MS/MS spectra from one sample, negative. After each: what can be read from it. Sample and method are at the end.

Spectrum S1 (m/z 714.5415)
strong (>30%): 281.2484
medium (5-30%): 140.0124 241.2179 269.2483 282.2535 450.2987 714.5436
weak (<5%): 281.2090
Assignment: Ion C40H77NO7P-, likely [M-H]- of C40H78NO7P; structure open. Class: Glycerophospholipids. It comes off at 15.5 min. Collision energy 30.
Fragment ions: 714.5436 = C40H77NO7P- precursor | 450.2987 = C22H45NO6P- | 281.2484 = C18H33O2- | 269.2483 = C17H33O2- | 241.2179 = C15H29O2- | 140.0124 = C2H7NO4P-

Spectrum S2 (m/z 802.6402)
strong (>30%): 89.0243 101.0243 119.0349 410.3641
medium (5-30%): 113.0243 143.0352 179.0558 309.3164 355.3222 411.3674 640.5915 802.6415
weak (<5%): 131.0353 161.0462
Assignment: [M-H]- of HexCer 39:0;O4, C45H89NO10. It comes off at 15.5 min. Collision energy 30.
Fragment ions: 802.6415 = C45H88NO10- precursor | 410.3641 = C25H48NO3- | 355.3222 = C22H43O3- | 309.3164 = C21H41O- | 179.0558 = C6H11O6- | 161.0462 = C6H9O5- | 143.0352 = C6H7O4- | 131.0353 = C5H7O4- | 119.0349 = C4H7O4- | 113.0243 = C5H5O3- | 101.0243 = C4H5O3- | 89.0243 = C3H5O3-

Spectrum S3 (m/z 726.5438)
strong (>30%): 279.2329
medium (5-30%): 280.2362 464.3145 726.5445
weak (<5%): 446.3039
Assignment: Ion C41H77NO7P-, likely [M-H]- of C41H78NO7P; structure open. Class: Glycerophospholipids. It comes off at 15.6 min. Collision energy 30.
Fragment ions: 726.5445 = C41H77NO7P- precursor | 464.3145 = C23H47NO6P- | 446.3039 = C23H45NO5P- | 279.2329 = C18H31O2-

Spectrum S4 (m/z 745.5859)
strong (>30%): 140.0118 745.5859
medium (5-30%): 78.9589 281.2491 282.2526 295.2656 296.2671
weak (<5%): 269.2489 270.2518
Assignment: [M-H]- of PE-Cer 39:1;O3, C41H83N2O7P. It comes off at 15.6 min. Collision energy 30.
Fragment ions: 745.5859 = C41H82N2O7P- precursor | 281.2491 = C18H33O2- | 269.2489 = C17H33O2- | 140.0118 = C2H7NO4P- | 78.9589 = O3P-

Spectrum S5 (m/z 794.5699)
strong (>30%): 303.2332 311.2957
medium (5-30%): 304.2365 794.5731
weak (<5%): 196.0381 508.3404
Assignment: PE 20:0_20:4, C45H82NO8P, [M-H]-; phosphatidylethanolamine by its class-specific fragments. Double-bond positions are not determined. It comes off at 15.6 min. Collision energy 30.
Fragment ions: 794.5731 = C45H81NO8P- precursor | 508.3404 = C25H51NO7P- | 311.2957 = C20H39O2- | 303.2332 = C20H31O2- | 196.0381 = C5H11NO5P-

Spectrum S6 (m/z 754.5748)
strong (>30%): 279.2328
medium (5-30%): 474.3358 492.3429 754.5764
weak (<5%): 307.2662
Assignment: [M-H]- of PE O-38:3, C43H82NO7P. It comes off at 15.7 min. Collision energy 30.
Fragment ions: 754.5764 = C43H81NO7P- precursor | 474.3358 = C25H49NO5P- | 279.2328 = C18H31O2-

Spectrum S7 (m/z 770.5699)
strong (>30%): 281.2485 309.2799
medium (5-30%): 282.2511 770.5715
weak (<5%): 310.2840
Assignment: [M-H]- of PE 18:1_20:1, C43H82NO8P (rule-based lipid annotation). It comes off at 15.7 min. Collision energy 30.
Fragment ions: 770.5715 = C43H81NO8P- precursor | 309.2799 = C20H37O2- | 281.2485 = C18H33O2-

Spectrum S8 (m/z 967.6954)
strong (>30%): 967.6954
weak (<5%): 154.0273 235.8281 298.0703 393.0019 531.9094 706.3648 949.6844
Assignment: No annotation. It comes off at 15.7 min. Collision energy 30.

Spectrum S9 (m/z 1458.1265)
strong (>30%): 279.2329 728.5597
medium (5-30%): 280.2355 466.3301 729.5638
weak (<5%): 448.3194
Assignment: Ion formula C82H159N2O14P2-; adduct and structure open. Class: Glycerophospholipids. This ion alone may not settle the call. It comes off at 15.8 min. Collision energy 30.
Fragment ions: 466.3301 = C23H49NO6P- | 448.3194 = C23H47NO5P- | 279.2329 = C18H31O2-

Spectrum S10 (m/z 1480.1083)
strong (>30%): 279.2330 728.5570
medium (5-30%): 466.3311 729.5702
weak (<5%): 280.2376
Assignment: Not annotated. It comes off at 15.8 min. Collision energy 30.

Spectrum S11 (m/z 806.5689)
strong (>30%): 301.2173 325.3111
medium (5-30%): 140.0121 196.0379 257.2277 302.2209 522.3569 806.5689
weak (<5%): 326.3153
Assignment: Fragments are those of a phosphatidylethanolamine. Mass fits PE 20:5_21:0, C46H82NO8P, as [M-H]-. It comes off at 15.8 min. Collision energy 30.
Fragment ions: 806.5689 = C46H81NO8P- precursor | 522.3569 = C26H53NO7P- | 325.3111 = C21H41O2- | 301.2173 = C20H29O2- | 257.2277 = C19H29- | 196.0379 = C5H11NO5P- | 140.0121 = C2H7NO4P-

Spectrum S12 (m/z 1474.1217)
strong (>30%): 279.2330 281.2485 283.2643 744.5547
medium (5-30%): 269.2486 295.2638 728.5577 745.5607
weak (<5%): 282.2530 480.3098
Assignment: Unknown. It comes off at 15.8 min. Collision energy 30.

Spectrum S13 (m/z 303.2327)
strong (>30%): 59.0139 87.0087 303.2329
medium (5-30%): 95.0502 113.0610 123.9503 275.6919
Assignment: Ion formula C20H31O2-; adduct and structure open. Possibly formed in the source. It comes off at 15.8 min. Collision energy 30.
Fragment ions: 303.2329 = C20H31O2- precursor | 113.0610 = C6H9O2- | 95.0502 = C6H7O- | 59.0139 = C2H3O2-

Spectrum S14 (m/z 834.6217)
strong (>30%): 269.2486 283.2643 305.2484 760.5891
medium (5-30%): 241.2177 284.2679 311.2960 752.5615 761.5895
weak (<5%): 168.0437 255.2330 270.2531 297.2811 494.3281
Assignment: Lipid: PC 17:0_18:0 (C43H86NO8P, [M+CH3COO]-). It comes off at 15.8 min. Collision energy 30.
Fragment ions: 752.5615 = C43H79NO7P- loss of C2H10O3 | 311.2960 = C20H39O2- | 305.2484 = C20H33O2- | 283.2643 = C18H35O2- | 269.2486 = C17H33O2- | 255.2330 = C16H31O2- | 241.2177 = C15H29O2- | 168.0437 = C4H11NO4P-

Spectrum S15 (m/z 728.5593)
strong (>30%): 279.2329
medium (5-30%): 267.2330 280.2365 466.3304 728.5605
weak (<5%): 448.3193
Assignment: Ion formula C41H79NO7P-; adduct and structure open. Class: Glycerophospholipids. It comes off at 15.9 min. Collision energy 30.
Fragment ions: 728.5605 = C41H79NO7P- precursor | 466.3304 = C23H49NO6P- | 448.3193 = C23H47NO5P- | 279.2329 = C18H31O2- | 267.2330 = C17H31O2-

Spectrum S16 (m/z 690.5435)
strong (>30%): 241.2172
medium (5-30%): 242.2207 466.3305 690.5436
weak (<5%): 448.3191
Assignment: Ion formula C38H77NO7P-; adduct and structure open. Class: Glycerophospholipids. It comes off at 15.9 min. Collision energy 30.
Fragment ions: 690.5436 = C38H77NO7P- precursor | 466.3305 = C23H49NO6P- | 448.3191 = C23H47NO5P- | 241.2172 = C15H29O2-

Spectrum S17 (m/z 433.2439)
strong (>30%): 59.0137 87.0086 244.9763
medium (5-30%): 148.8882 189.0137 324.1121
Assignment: Ion formula C21H37O9-; adduct and structure open. This ion alone may not settle the call. It comes off at 15.9 min. Collision energy 30.
Fragment ions: 87.0086 = C3H3O3- | 59.0137 = C2H3O2-

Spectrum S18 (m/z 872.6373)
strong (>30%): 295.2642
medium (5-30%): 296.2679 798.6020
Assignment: [M+CH3COO]- of PC 19:1_19:1, C46H88NO8P (rule-based lipid annotation). It comes off at 15.9 min. Collision energy 30.
Fragment ions: 798.6020 = C45H85NO8P- loss of C3H6O2 | 295.2642 = C19H35O2-

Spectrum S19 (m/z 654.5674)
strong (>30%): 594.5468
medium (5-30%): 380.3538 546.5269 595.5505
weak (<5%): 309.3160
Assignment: Ion formula C39H76NO6-; adduct and structure open. It comes off at 15.9 min. Collision energy 30.
Fragment ions: 594.5468 = C37H72NO4- loss of C2H4O2 | 546.5269 = C36H68NO2- | 380.3538 = C24H46NO2- | 309.3160 = C21H41O-

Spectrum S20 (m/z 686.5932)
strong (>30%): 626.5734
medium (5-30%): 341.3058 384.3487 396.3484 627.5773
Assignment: Ion formula C40H80NO7-; adduct and structure open. Class: Sphingolipids. It comes off at 15.9 min. Collision energy 30.
Fragment ions: 626.5734 = C38H76NO5- loss of C2H4O2 | 396.3484 = C24H46NO3- | 384.3487 = C23H46NO3- | 341.3058 = C21H41O3-

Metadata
MS platform: Thermo Orbitrap ID-X Tribrid
Method: negative mode lipidomics, C18
Run type: pooled QC
This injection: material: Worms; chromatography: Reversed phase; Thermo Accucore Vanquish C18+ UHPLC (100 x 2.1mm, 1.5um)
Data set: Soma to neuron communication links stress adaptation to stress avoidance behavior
